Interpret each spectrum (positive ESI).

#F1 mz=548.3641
{"mass": [133.0860, 89.0616, 177.1116, 548.3615, 503.3069, 433.1625, 504.3101, 175.0948, 134.0889, 221.1423], "intensity": [100, 33, 23, 23, 22, 9, 8, 7, 7, 6], "assignment": ["C6H13O3+", "", "C8H17O4+", "C24H54NO12+ (precursor)", "C22H47O12+ (C2H7N lost)", "", "", "", "", ""]}
Interpretation: Likely formula C24H50O12 ([M+NH4]+, ion C24H54NO12+). Confidence 0.91. Elutes at 3.4 min.
Possible structures for C24H50O12 [M+NH4]+ (probability): 13% CCOCCOCCOCCOCCOCCOCCOCCOCCOCCOCCOCCO (in silico); 87% other

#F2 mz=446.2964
{"mass": [103.0761, 133.0861, 89.0607, 147.1018, 177.1124, 429.2713, 134.0897, 104.0801, 90.0646, 148.1057], "intensity": [100, 87, 55, 38, 28, 8, 8, 5, 5, 5], "assignment": ["C5H11O2+", "C6H13O3+", "", "C7H15O3+", "C8H17O4+", "", "", "", "", ""]}
Interpretation: Composition C19H44NO10+; not identified further. This ion alone may not settle the call. Confidence 0.98. Elutes at 3.4 min.

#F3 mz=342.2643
{"mass": [342.2635, 123.1172, 81.0711, 140.1436, 84.0815, 139.1121, 95.0863, 185.1176, 121.1015, 124.1207], "intensity": [100, 71, 25, 20, 9, 9, 7, 6, 6, 5], "assignment": ["C19H36NO4+ (precursor)", "C9H15+", "", "C9H18N+", "C5H10N+", "C9H15O+", "C7H11+", "C10H17O3+", "C9H13+", ""]}
Interpretation: Composition C19H36NO4+; not identified further. Confidence 1.00. Elutes at 4.2 min.

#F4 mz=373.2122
{"mass": [149.0235, 137.1325, 166.0498, 95.0858, 302.1752, 373.2114, 178.0493, 150.0273, 355.2019, 154.1595], "intensity": [100, 25, 20, 9, 9, 7, 7, 7, 6, 5], "assignment": ["C8H5O3+", "C10H17+", "C8H8NO3+", "C7H11+", "C18H24NO3+ (C3H5NO lost)", "C21H29N2O4+ (precursor)", "C9H8NO3+", "", "C21H27N2O3+ (H2O lost)", "C10H20N+"]}
Interpretation: Likely formula C21H28N2O4 ([M+H]+, ion C21H29N2O4+). Confidence 0.96. Elutes at 4.5 min.

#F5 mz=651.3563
{"mass": [651.3547, 133.0864, 89.0600, 525.2906, 177.1119, 613.3430, 481.2668, 233.0681, 437.2471, 624.3391], "intensity": [100, 9, 6, 4, 3, 3, 3, 3, 2, 2], "assignment": ["C29H56NaO14+ (precursor)", "C6H13O3+", "C4H9O2+", "C24H45O12+", "C8H17O4+", "C28H53O14+ (CH3Na lost)", "", "", "", ""]}
Interpretation: Likely formula C29H56O14 ([M+Na]+, ion C29H56NaO14+). This ion alone may not settle the call. Confidence 0.90. Elutes at 4.5 min.

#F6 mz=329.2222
{"mass": [105.0338, 137.1328, 154.1597, 95.0870, 122.0601, 329.2226, 208.1697, 81.0713, 106.0373, 138.1349], "intensity": [100, 56, 25, 17, 14, 13, 13, 10, 7, 4], "assignment": ["C7H5O+", "C10H17+", "C10H20N+", "", "C7H8NO+", "C20H29N2O2+ (precursor)", "C13H22NO+", "", "", ""]}
Interpretation: Likely formula C20H28N2O2 ([M+H]+, ion C20H29N2O2+). Confidence 0.98. Elutes at 4.9 min.
Possible structures for C20H28N2O2 [M+H]+ (probability): 17% C=CC(=O)NC1CC(C)(C)CC(C)(CNC(=O)c2ccccc2)C1 (in silico); 83% other

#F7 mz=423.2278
{"mass": [149.0234, 105.0339, 137.1325, 166.0500, 302.1748, 154.1592, 423.2272, 150.0269, 122.0602, 95.0863], "intensity": [100, 31, 31, 25, 12, 11, 9, 9, 9, 8], "assignment": ["C8H5O3+", "C7H5O+", "C10H17+", "C8H8NO3+", "C18H24NO3+", "C10H20N+", "C25H31N2O4+ (precursor)", "", "C7H8NO+", "C7H11+"]}
Interpretation: Likely formula C25H30N2O4 ([M+H]+, ion C25H31N2O4+). Likely class: Benzene and substituted derivatives. Confidence 0.90. Elutes at 5.2 min.

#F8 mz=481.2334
{"mass": [149.0238, 163.0392, 137.1328, 481.2327, 166.0519, 180.0649, 154.1577, 463.2240, 148.0399, 150.0276], "intensity": [100, 90, 37, 34, 26, 21, 21, 17, 15, 14], "assignment": ["C8H5O3+", "C9H7O3+", "C10H17+", "C27H33N2O6+ (precursor)", "C11H6N2+•", "C9H10NO3+", "", "", "C8H6NO2+", ""]}
Interpretation: Likely formula C27H32N2O6 ([M+H]+, ion C27H33N2O6+). Confidence 0.99. Elutes at 5.3 min.

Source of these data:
Source given for the study: Marine Sediment
Mass spectrometer: impact
Run details: material: marine reef sediment; extract: 50% methanol; method: C18 RP-UHPLC, positive mode, Bruker maXis Impact
Dataset: SEED Sediment Samples Dec 2018
Accession: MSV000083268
